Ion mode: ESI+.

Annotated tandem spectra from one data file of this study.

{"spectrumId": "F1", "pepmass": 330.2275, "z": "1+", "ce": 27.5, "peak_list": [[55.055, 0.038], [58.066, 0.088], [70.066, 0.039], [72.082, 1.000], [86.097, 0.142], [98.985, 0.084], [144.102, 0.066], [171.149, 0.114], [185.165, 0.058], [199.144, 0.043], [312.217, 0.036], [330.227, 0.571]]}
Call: Ion formula C17H32NO5+; adduct and structure open.
Peak assignments: 58.066 = C3H8N+ | 72.082 = C4H10N+ | 86.097 = C5H12N+ | 144.102 = C7H14NO2+ | 330.227 = C17H32NO5+ precursor

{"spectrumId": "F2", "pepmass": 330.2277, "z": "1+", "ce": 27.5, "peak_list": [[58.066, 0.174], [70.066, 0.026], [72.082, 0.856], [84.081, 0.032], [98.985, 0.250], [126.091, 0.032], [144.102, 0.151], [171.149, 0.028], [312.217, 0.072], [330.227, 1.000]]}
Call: Ion formula C17H32NO5+; adduct and structure open.
Peak assignments: 58.066 = C3H8N+ | 72.082 = C4H10N+ | 144.102 = C7H14NO2+ | 312.217 = C17H30NO4+ (H2O lost) | 330.227 = C17H32NO5+ precursor

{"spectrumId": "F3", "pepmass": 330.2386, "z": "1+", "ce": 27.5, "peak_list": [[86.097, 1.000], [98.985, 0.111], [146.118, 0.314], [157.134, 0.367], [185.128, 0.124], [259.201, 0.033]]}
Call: C16H32N3O4+; most likely C16H31N3O4 as [M+H]+. No structure assigned. Class: Polypeptides.
Peak assignments: 86.097 = C5H12N+ | 146.118 = C7H16NO2+ | 157.134 = C8H17N2O+ | 185.128 = C9H17N2O2+

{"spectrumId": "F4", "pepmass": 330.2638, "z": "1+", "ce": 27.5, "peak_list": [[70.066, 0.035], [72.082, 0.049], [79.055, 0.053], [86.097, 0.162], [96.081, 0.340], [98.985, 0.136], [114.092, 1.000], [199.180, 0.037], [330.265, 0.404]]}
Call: C18H36NO4+; most likely C18H35NO4 as [M+H]+. No structure assigned.
Structure candidates for C18H35NO4 [M+H]+, most likely first: 6-(12-hydroxydodecanoylamino)hexanoic acid, O=C(O)CCCCCNC(=O)CCCCCCCCCCCO, p=21% | none of these, p=79%
Peak assignments: 72.082 = C4H10N+ | 79.055 = C6H7+ | 86.097 = C5H12N+ | 96.081 = C6H10N+ | 114.092 = C6H12NO+ | 330.265 = C18H36NO4+ precursor

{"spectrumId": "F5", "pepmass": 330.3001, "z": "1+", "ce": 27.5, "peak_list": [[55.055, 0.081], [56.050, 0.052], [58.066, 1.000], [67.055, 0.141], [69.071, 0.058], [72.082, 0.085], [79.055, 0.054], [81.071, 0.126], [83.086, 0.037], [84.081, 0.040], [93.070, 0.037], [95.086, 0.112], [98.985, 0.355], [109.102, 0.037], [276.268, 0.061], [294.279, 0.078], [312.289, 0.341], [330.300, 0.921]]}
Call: C19H40NO3+; most likely C19H39NO3 as [M+H]+. No structure assigned.
Peak assignments: 55.055 = C4H7+ | 56.050 = C3H6N+ | 58.066 = C3H8N+ | 67.055 = C5H7+ | 69.071 = C5H9+ | 72.082 = C4H10N+ | 79.055 = C6H7+ | 81.071 = C6H9+ | 84.081 = C5H10N+ | 95.086 = C7H11+ | 276.268 = C19H34N+ (3 H2O lost) | 330.300 = C19H40NO3+ precursor

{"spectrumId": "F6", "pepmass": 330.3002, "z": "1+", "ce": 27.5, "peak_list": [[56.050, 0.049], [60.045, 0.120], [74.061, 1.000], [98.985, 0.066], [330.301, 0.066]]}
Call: Ion formula C19H40NO3+; adduct and structure open.
Peak assignments: 56.050 = C3H6N+ | 60.045 = C2H6NO+ | 74.061 = C3H8NO+ | 330.301 = C19H40NO3+ precursor

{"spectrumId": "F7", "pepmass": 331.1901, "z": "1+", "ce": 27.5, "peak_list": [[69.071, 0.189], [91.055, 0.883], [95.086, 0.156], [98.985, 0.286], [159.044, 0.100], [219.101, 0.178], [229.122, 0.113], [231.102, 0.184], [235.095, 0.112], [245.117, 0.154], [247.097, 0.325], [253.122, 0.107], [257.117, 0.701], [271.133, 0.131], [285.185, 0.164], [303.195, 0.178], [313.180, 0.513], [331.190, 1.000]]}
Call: Ion formula C20H27O4+; adduct and structure open.
Peak assignments: 69.071 = C5H9+ | 91.055 = C7H7+ | 95.086 = C7H11+ | 159.044 = C10H7O2+ | 219.101 = C13H15O3+ | 229.122 = C15H17O2+ | 231.102 = C14H15O3+ | 245.117 = C15H17O3+ (C5H10O lost) | 247.097 = C14H15O4+ (C6H12 lost) | 253.122 = C17H17O2+ (C3H10O2 lost) | 257.117 = C16H17O3+ (C4H10O lost) | 271.133 = C17H19O3+ (C3H8O lost) | 303.195 = C19H27O3+ (CO lost) | 313.180 = C20H25O3+ (H2O lost) | 331.190 = C20H27O4+ precursor

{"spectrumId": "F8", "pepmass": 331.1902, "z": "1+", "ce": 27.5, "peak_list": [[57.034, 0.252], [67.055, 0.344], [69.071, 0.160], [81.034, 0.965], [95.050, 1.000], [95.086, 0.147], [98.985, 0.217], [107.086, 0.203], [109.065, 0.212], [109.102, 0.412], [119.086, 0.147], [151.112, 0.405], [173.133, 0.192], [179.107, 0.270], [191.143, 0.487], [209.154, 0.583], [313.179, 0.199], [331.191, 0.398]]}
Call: Ion formula C20H27O4+; adduct and structure open.
Peak assignments: 57.034 = C3H5O+ | 67.055 = C5H7+ | 69.071 = C5H9+ | 81.034 = C5H5O+ | 95.050 = C6H7O+ | 95.086 = C7H11+ | 107.086 = C8H11+ | 109.065 = C7H9O+ | 109.102 = C8H13+ | 119.086 = C9H11+ | 151.112 = C10H15O+ | 173.133 = C13H17+ | 179.107 = C11H15O2+ | 191.143 = C13H19O+ | 209.154 = C13H21O2+ | 331.191 = C20H27O4+ precursor

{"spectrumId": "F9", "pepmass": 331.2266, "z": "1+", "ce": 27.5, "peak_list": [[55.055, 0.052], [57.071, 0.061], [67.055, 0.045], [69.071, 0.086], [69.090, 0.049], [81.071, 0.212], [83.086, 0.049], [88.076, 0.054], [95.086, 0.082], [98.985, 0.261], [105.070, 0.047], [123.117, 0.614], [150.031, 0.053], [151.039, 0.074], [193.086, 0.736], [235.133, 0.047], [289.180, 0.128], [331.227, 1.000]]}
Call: C21H31O3+; most likely C21H30O3 as [M+H]+. No structure assigned.
Peak assignments: 55.055 = C4H7+ | 57.071 = C4H9+ | 67.055 = C5H7+ | 69.071 = C5H9+ | 81.071 = C6H9+ | 83.086 = C6H11+ | 95.086 = C7H11+ | 105.070 = C8H9+ | 123.117 = C9H15+ | 151.039 = C8H7O3+ | 193.086 = C11H13O3+ | 235.133 = C14H19O3+ (C7H12 lost) | 289.180 = C18H25O3+ (C3H6 lost) | 331.227 = C21H31O3+ precursor

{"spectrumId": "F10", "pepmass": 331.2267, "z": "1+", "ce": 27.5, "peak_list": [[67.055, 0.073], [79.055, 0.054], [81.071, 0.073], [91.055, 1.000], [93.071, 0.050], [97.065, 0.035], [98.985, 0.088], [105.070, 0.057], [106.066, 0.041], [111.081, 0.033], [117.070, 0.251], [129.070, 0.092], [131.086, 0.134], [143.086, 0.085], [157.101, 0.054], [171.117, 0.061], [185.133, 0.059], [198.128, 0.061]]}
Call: Ion formula C21H31O3+; adduct and structure open.
Peak assignments: 67.055 = C5H7+ | 79.055 = C6H7+ | 81.071 = C6H9+ | 91.055 = C7H7+ | 93.071 = C7H9+ | 105.070 = C8H9+ | 117.070 = C9H9+ | 129.070 = C10H9+ | 131.086 = C10H11+ | 143.086 = C11H11+ | 157.101 = C12H13+ | 171.117 = C13H15+ | 185.133 = C14H17+

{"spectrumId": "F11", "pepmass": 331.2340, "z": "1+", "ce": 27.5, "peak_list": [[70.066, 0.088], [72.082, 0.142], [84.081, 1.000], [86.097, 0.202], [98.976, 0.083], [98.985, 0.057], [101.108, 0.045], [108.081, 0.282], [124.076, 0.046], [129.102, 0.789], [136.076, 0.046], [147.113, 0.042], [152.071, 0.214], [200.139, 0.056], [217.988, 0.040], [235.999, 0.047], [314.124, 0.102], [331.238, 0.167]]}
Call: C15H31N4O4+; most likely C15H30N4O4 as [M+H]+. No structure assigned.
Peak assignments: 70.066 = C4H8N+ | 72.082 = C4H10N+ | 84.081 = C5H10N+ | 86.097 = C5H12N+ | 101.108 = C5H13N2+ | 108.081 = C7H10N+ | 124.076 = C7H10NO+ | 129.102 = C6H13N2O+ | 136.076 = C8H10NO+ | 147.113 = C6H15N2O2+ | 152.071 = C8H10NO2+ | 200.139 = C9H18N3O2+ | 331.238 = C15H31N4O4+ precursor

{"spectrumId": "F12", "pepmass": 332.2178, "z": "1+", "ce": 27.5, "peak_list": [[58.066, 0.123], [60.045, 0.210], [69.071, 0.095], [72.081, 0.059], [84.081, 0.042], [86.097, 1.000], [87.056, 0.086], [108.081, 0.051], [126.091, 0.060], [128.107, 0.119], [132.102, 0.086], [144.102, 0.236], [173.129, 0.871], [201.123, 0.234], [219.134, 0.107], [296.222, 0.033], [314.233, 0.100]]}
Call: C15H30N3O5+; most likely C15H29N3O5 as [M+H]+. No structure assigned. Class: Carboxylic acids and derivatives.
Peak assignments: 58.066 = C3H8N+ | 60.045 = C2H6NO+ | 69.071 = C5H9+ | 72.081 = C4H10N+ | 84.081 = C5H10N+ | 86.097 = C5H12N+ | 87.056 = C3H7N2O+ | 108.081 = C7H10N+ | 126.091 = C7H12NO+ | 128.107 = C7H14NO+ | 132.102 = C6H14NO2+ | 144.102 = C7H14NO2+ | 173.129 = C8H17N2O2+ | 201.123 = C9H17N2O3+ | 219.134 = C9H19N2O4+

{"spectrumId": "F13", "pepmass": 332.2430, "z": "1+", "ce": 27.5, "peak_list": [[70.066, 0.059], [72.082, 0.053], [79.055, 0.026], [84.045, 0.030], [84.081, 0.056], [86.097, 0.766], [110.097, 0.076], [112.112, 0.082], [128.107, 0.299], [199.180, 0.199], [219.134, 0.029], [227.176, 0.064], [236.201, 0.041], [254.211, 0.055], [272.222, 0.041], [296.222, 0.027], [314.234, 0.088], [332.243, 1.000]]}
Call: Tentative composition C17H34NO5+.
Peak assignments: 70.066 = C4H8N+ | 72.082 = C4H10N+ | 84.081 = C5H10N+ | 86.097 = C5H12N+ | 110.097 = C7H12N+ | 112.112 = C7H14N+ | 128.107 = C7H14NO+ | 236.201 = C15H26NO+ (C2H8O4 lost) | 254.211 = C15H28NO2+ (C2H6O3 lost) | 272.222 = C15H30NO3+ (C2H4O2 lost) | 314.234 = C17H32NO4+ (H2O lost) | 332.243 = C17H34NO5+ precursor

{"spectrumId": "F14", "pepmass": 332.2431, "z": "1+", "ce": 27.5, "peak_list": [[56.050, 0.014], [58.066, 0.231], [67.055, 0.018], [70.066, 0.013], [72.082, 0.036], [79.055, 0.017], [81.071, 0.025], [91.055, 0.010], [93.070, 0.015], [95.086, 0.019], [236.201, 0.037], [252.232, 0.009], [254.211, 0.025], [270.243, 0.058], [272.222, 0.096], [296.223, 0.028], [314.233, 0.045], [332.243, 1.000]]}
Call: C17H34NO5+; most likely C17H33NO5 as [M+H]+. No structure assigned.
Peak assignments: 56.050 = C3H6N+ | 58.066 = C3H8N+ | 67.055 = C5H7+ | 70.066 = C4H8N+ | 72.082 = C4H10N+ | 79.055 = C6H7+ | 81.071 = C6H9+ | 91.055 = C7H7+ | 93.070 = C7H9+ | 95.086 = C7H11+ | 236.201 = C15H26NO+ (C2H8O4 lost) | 254.211 = C15H28NO2+ (C2H6O3 lost) | 270.243 = C16H32NO2+ (CH2O3 lost) | 272.222 = C15H30NO3+ (C2H4O2 lost) | 296.223 = C17H30NO3+ (2 H2O lost) | 314.233 = C17H32NO4+ (H2O lost) | 332.243 = C17H34NO5+ precursor

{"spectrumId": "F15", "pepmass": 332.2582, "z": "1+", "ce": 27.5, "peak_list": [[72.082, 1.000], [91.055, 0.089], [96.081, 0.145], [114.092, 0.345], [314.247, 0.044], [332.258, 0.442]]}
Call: C21H34NO2+; most likely C21H33NO2 as [M+H]+. No structure assigned.
Peak assignments: 72.082 = C4H10N+ | 91.055 = C7H7+ | 96.081 = C6H10N+ | 114.092 = C6H12NO+ | 332.258 = C21H34NO2+ precursor

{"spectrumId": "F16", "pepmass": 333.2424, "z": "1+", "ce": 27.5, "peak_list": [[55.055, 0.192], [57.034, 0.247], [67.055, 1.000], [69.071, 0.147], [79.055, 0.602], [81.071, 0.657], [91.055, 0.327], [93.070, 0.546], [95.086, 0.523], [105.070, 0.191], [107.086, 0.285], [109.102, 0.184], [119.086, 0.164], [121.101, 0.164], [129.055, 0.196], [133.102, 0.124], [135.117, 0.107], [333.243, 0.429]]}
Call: Ion formula C21H33O3+; adduct and structure open.
Peak assignments: 55.055 = C4H7+ | 57.034 = C3H5O+ | 67.055 = C5H7+ | 69.071 = C5H9+ | 79.055 = C6H7+ | 81.071 = C6H9+ | 91.055 = C7H7+ | 93.070 = C7H9+ | 95.086 = C7H11+ | 105.070 = C8H9+ | 107.086 = C8H11+ | 109.102 = C8H13+ | 119.086 = C9H11+ | 121.101 = C9H13+ | 129.055 = C6H9O3+ | 133.102 = C10H13+ | 135.117 = C10H15+ | 333.243 = C21H33O3+ precursor

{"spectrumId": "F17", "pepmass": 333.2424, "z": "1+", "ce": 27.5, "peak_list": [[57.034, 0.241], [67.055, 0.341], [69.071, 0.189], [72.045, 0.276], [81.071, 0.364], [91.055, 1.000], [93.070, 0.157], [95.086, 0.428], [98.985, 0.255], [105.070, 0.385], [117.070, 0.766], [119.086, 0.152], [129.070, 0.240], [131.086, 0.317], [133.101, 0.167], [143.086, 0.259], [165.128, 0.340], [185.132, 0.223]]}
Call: Ion formula C21H33O3+; adduct and structure open.
Peak assignments: 57.034 = C3H5O+ | 67.055 = C5H7+ | 69.071 = C5H9+ | 81.071 = C6H9+ | 91.055 = C7H7+ | 93.070 = C7H9+ | 95.086 = C7H11+ | 105.070 = C8H9+ | 117.070 = C9H9+ | 119.086 = C9H11+ | 129.070 = C10H9+ | 131.086 = C10H11+ | 133.101 = C10H13+ | 143.086 = C11H11+ | 165.128 = C11H17O+ | 185.132 = C14H17+

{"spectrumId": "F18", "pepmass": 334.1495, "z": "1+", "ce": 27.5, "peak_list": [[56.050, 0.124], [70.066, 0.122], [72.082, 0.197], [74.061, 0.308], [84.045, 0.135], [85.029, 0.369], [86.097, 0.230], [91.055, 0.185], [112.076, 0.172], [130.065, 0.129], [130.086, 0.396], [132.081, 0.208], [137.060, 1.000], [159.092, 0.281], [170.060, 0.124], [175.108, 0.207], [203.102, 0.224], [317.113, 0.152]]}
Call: Ion formula C14H24NO8+; adduct and structure open.
Peak assignments: 85.029 = C4H5O2+ | 91.055 = C7H7+ | 137.060 = C8H9O2+ | 170.060 = C11H8NO+

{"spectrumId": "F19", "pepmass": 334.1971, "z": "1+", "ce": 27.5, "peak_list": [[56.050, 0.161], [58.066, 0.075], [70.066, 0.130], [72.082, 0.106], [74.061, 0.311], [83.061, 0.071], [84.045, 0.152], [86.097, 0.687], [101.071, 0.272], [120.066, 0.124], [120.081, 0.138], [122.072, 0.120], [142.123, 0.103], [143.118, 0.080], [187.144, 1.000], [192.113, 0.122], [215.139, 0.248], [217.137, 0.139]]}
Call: C14H28N3O6+; most likely C14H27N3O6 as [M+H]+. No structure assigned. Class: Polypeptides.
Structure candidates for C14H27N3O6 [M+H]+, most likely first: Thr-Leu-Thr, CC(C)CC(NC(=O)C(N)C(C)O)C(=O)NC(C(=O)O)C(C)O, p=19% | Thr-Ile-Thr, CCC(C)C(NC(=O)C(N)C(C)O)C(=O)NC(C(=O)O)C(C)O, p=11% | none of these, p=70%
Peak assignments: 56.050 = C3H6N+ | 58.066 = C3H8N+ | 70.066 = C4H8N+ | 72.082 = C4H10N+ | 74.061 = C3H8NO+ | 83.061 = C4H7N2+ | 84.045 = C4H6NO+ | 86.097 = C5H12N+ | 101.071 = C4H9N2O+ | 120.066 = C4H10NO3+ | 120.081 = C8H10N+ | 122.072 = C6H8N3+ | 142.123 = C8H16NO+ | 143.118 = C7H15N2O+ | 187.144 = C9H19N2O2+ | 215.139 = C10H19N2O3+

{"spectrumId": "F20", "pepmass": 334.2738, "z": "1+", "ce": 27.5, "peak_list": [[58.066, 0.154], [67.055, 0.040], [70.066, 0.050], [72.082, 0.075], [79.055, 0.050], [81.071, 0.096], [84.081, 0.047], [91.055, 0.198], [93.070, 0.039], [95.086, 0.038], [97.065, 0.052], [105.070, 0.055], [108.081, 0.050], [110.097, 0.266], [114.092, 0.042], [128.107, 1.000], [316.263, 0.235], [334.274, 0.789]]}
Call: C21H36NO2+; most likely C21H35NO2 as [M+H]+. No structure assigned.
Peak assignments: 58.066 = C3H8N+ | 67.055 = C5H7+ | 70.066 = C4H8N+ | 72.082 = C4H10N+ | 79.055 = C6H7+ | 81.071 = C6H9+ | 84.081 = C5H10N+ | 91.055 = C7H7+ | 97.065 = C6H9O+ | 105.070 = C8H9+ | 108.081 = C7H10N+ | 110.097 = C7H12N+ | 114.092 = C6H12NO+ | 128.107 = C7H14NO+ | 316.263 = C21H34NO+ (H2O lost) | 334.274 = C21H36NO2+ precursor

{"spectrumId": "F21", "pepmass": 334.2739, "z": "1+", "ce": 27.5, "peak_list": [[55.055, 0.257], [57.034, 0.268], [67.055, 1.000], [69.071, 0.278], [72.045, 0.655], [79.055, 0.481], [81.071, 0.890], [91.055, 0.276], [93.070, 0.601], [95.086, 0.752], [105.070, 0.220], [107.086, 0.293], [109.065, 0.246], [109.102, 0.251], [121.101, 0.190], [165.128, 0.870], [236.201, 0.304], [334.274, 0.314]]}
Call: Ion formula C21H36NO2+; adduct and structure open.
Peak assignments: 55.055 = C4H7+ | 57.034 = C3H5O+ | 67.055 = C5H7+ | 69.071 = C5H9+ | 72.045 = C3H6NO+ | 79.055 = C6H7+ | 81.071 = C6H9+ | 91.055 = C7H7+ | 93.070 = C7H9+ | 95.086 = C7H11+ | 105.070 = C8H9+ | 107.086 = C8H11+ | 109.065 = C7H9O+ | 109.102 = C8H13+ | 121.101 = C9H13+ | 165.128 = C11H17O+ | 236.201 = C15H26NO+ (C6H10O lost) | 334.274 = C21H36NO2+ precursor

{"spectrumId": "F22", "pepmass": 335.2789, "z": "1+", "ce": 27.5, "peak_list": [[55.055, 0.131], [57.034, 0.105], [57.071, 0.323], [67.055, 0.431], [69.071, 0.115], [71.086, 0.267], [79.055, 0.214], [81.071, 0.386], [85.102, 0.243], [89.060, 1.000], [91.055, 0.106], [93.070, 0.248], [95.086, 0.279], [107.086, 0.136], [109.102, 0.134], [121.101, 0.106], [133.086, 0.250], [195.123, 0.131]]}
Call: C18H39O5+; most likely C18H38O5 as [M+H]+. No structure assigned. Class: Organooxygen compounds.
Structure candidates for C18H38O5 [M+H]+, most likely first: 2-[2-[2-(2-decoxyethoxy)ethoxy]ethoxy]ethanol, CCCCCCCCCCOCCOCCOCCOCCO, p=41% | none of these, p=59%
Peak assignments: 55.055 = C4H7+ | 57.034 = C3H5O+ | 57.071 = C4H9+ | 67.055 = C5H7+ | 69.071 = C5H9+ | 71.086 = C5H11+ | 79.055 = C6H7+ | 81.071 = C6H9+ | 85.102 = C6H13+ | 91.055 = C7H7+ | 93.070 = C7H9+ | 95.086 = C7H11+ | 107.086 = C8H11+ | 109.102 = C8H13+ | 121.101 = C9H13+ | 195.123 = C8H19O5+

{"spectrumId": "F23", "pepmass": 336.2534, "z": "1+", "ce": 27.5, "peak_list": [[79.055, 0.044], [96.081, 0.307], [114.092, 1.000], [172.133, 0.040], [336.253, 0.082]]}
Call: Ion formula C20H34NO3+; adduct and structure open.
Peak assignments: 79.055 = C6H7+ | 96.081 = C6H10N+ | 114.092 = C6H12NO+ | 172.133 = C9H18NO2+ | 336.253 = C20H34NO3+ precursor

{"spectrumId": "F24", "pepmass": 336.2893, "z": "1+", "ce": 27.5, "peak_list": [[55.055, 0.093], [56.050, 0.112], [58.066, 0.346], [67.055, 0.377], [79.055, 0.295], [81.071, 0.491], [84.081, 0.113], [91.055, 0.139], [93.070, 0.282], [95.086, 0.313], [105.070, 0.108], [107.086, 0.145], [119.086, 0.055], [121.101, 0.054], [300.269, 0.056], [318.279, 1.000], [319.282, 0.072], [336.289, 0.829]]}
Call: C21H38NO2+; most likely C21H37NO2 as [M+H]+. No structure assigned.
Peak assignments: 55.055 = C4H7+ | 56.050 = C3H6N+ | 58.066 = C3H8N+ | 67.055 = C5H7+ | 79.055 = C6H7+ | 81.071 = C6H9+ | 84.081 = C5H10N+ | 91.055 = C7H7+ | 93.070 = C7H9+ | 95.086 = C7H11+ | 105.070 = C8H9+ | 107.086 = C8H11+ | 119.086 = C9H11+ | 121.101 = C9H13+ | 300.269 = C21H34N+ (2 H2O lost) | 318.279 = C21H36NO+ (H2O lost) | 336.289 = C21H38NO2+ precursor

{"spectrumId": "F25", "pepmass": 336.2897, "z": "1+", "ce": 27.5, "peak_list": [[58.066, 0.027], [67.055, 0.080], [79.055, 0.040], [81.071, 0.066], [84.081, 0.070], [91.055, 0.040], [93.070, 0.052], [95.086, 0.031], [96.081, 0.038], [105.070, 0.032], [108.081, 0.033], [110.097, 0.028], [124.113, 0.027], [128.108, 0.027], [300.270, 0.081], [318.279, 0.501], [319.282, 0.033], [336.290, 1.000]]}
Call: C21H38NO2+; most likely C21H37NO2 as [M+H]+. No structure assigned.
Peak assignments: 58.066 = C3H8N+ | 67.055 = C5H7+ | 79.055 = C6H7+ | 81.071 = C6H9+ | 84.081 = C5H10N+ | 91.055 = C7H7+ | 93.070 = C7H9+ | 95.086 = C7H11+ | 96.081 = C6H10N+ | 105.070 = C8H9+ | 108.081 = C7H10N+ | 110.097 = C7H12N+ | 124.113 = C8H14N+ | 128.108 = C7H14NO+ | 300.270 = C21H34N+ (2 H2O lost) | 318.279 = C21H36NO+ (H2O lost) | 336.290 = C21H38NO2+ precursor

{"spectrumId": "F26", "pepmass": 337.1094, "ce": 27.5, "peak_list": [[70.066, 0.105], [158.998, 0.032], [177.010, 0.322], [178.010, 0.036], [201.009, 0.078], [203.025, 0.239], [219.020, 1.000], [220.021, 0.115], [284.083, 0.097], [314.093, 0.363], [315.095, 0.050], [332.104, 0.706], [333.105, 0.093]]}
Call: No annotation.

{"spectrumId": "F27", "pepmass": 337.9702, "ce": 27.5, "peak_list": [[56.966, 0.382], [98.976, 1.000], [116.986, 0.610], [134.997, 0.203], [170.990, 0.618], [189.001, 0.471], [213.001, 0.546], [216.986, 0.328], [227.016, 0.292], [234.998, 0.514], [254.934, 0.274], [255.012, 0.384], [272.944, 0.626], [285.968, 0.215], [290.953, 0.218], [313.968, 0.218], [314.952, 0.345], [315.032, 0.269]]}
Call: No annotation.

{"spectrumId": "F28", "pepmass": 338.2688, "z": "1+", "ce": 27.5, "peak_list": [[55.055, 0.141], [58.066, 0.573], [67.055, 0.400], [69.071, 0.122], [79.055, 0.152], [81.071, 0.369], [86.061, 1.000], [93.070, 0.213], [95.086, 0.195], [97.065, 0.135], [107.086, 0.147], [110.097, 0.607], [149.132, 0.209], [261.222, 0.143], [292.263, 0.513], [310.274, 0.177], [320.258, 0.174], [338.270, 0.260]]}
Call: Ion formula C20H36NO3+; adduct and structure open.
Peak assignments: 55.055 = C4H7+ | 58.066 = C3H8N+ | 67.055 = C5H7+ | 69.071 = C5H9+ | 79.055 = C6H7+ | 81.071 = C6H9+ | 86.061 = C4H8NO+ | 93.070 = C7H9+ | 95.086 = C7H11+ | 97.065 = C6H9O+ | 107.086 = C8H11+ | 110.097 = C7H12N+ | 149.132 = C11H17+ | 261.222 = C18H29O+ (C2H7NO2 lost) | 292.263 = C19H34NO+ (CH2O2 lost) | 310.274 = C19H36NO2+ (CO lost) | 320.258 = C20H34NO2+ (H2O lost) | 338.270 = C20H36NO3+ precursor

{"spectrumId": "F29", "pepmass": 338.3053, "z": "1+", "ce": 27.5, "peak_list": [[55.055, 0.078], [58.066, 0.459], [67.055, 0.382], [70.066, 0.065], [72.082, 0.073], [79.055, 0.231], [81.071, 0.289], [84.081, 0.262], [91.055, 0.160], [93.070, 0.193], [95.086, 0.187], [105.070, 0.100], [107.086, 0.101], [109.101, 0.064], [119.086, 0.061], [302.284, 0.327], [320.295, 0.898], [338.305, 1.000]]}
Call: C21H40NO2+; most likely C21H39NO2 as [M+H]+. No structure assigned.
Peak assignments: 55.055 = C4H7+ | 58.066 = C3H8N+ | 67.055 = C5H7+ | 70.066 = C4H8N+ | 72.082 = C4H10N+ | 79.055 = C6H7+ | 81.071 = C6H9+ | 84.081 = C5H10N+ | 91.055 = C7H7+ | 93.070 = C7H9+ | 95.086 = C7H11+ | 105.070 = C8H9+ | 107.086 = C8H11+ | 109.101 = C8H13+ | 119.086 = C9H11+ | 302.284 = C21H36N+ (2 H2O lost) | 320.295 = C21H38NO+ (H2O lost) | 338.305 = C21H40NO2+ precursor
